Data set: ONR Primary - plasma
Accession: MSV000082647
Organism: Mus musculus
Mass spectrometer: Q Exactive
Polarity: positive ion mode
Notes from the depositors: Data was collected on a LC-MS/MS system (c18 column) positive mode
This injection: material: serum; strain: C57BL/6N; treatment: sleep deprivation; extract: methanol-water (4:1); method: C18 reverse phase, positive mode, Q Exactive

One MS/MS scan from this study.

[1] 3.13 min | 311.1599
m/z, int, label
84.0809, 73, C5H10N+
120.0811, 26, 
130.0862, 31, 
134.0964, 90, C9H12N+
146.0965, 214, C10H12N+
148.1121, 199, C10H14N+
187.1231, 38, 
188.1071, 282, C12H14NO+
192.1019, 172, C11H14NO2+
205.1338, 103, C12H17N2O+
206.1177, 470, C12H16NO2+
251.1390, 999, C13H19N2O3+ (C2H4O2 lost)
252.1423, 56, 
265.1554, 28, 
269.1495, 51, C13H21N2O4+ (C2H2O lost)
275.1397, 26, 
293.1494, 541, C15H21N2O4+ (H2O lost)
294.1516, 33, 
Interpretation: Ion C15H23N2O5+, likely [M+H]+ of C15H22N2O5; structure open. Likely class: Carboxylic acids and derivatives. (p = 0.95)
